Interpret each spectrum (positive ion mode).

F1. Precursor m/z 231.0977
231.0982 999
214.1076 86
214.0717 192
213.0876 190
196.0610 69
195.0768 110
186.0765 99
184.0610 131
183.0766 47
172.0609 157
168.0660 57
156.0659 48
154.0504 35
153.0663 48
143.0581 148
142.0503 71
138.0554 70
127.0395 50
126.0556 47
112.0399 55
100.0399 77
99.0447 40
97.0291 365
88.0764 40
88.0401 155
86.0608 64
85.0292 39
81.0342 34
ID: Ion formula C9H15N2O5+; adduct and structure open. Retention 1.5 min.

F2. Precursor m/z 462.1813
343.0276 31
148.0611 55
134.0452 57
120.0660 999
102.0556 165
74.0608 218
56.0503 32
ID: Ion formula C16H32NO14+; adduct and structure open. Another ion of the same compound would help confirm this. Retention 1.5 min.

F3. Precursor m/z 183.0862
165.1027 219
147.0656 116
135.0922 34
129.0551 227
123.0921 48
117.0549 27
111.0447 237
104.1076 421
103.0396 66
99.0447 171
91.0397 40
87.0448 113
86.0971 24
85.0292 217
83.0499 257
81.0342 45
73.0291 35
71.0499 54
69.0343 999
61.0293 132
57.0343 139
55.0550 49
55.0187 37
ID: Fragments: 83.0499 C5H7O+, 69.0343 C4H5O+. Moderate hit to Mannitol, OCC(O)C(O)C(O)C(O)CO; C6H14O6 as [M+H]+. The formula is firmer than the structure. Retention 1.5 min.

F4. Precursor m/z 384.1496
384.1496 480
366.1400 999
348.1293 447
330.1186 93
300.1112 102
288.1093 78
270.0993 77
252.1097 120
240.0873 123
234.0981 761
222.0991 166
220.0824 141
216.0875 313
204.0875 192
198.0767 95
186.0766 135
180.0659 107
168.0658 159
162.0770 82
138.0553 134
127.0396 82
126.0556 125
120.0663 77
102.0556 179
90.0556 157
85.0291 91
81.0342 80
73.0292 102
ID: Assigned ions: 366.1400 C14H24NO10+, 234.0981 C9H16NO6+. Ion C14H26NO11+, likely [M+H]+ of C14H25NO11; structure open. Retention 1.5 min.

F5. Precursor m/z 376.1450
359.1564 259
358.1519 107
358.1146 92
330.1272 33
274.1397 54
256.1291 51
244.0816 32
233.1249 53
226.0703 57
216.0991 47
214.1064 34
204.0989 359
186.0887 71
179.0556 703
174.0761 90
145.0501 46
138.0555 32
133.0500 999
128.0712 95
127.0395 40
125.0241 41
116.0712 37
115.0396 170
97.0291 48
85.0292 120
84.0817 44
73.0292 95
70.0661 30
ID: Fragment formulas: 179.0556 C6H11O6+, 133.0500 C5H9O4+, 115.0396 C5H7O3+, 85.0292 C4H5O2+. Lactobionic acid, O=C(O)C(O)C(O)C(OC1OC(CO)C(O)C(O)C1O)C(O)CO or a close isomer (C12H22O12, [M+NH4]+). Retention 1.5 min.

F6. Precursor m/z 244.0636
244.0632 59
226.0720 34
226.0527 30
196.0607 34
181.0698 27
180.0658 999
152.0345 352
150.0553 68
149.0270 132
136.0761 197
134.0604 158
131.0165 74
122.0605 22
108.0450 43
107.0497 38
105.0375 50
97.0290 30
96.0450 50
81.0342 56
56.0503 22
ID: Main product ions: 180.0658 C9H10NO3+, 152.0345 C7H6NO3+. Ion formula C10H14NO4S+; adduct and structure open. Retention 1.5 min.

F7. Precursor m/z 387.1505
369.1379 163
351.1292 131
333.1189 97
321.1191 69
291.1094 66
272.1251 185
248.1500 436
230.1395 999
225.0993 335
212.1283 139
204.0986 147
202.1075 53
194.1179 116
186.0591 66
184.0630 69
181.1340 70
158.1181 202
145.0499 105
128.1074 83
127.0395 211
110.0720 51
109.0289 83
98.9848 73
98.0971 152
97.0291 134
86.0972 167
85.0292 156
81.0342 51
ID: Ion formula C15H23N4O8+; adduct and structure open. Another ion of the same compound would help confirm this. Retention 1.5 min.

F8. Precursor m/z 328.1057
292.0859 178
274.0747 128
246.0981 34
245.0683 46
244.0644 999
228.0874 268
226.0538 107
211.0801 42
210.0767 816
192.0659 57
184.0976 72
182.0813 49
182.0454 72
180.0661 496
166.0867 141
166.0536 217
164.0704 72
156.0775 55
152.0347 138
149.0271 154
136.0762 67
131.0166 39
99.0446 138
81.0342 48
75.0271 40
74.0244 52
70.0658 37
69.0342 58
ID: Ion C11H22NO8S+, likely [M+H]+ of C11H21NO8S; structure open. Retention 1.5 min.
Chance of each structure for C11H21NO8S [M+H]+: CS(=O)CCC(NCC(=O)C(O)C(O)C(O)CO)C(=O)O (in silico), p=0.13; other, p=0.87

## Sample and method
Source given for the study: cereal vinegar sediment (food)
Acquired on: Q Exactive HF-X
Sample metadata: material: cereal vinegar sediment; extract: 80% methanol; method: positive mode, HSS T3, Q Exactive HF-X
Study: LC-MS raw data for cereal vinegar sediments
Keywords: cereal vinegar sediment, LC-MS
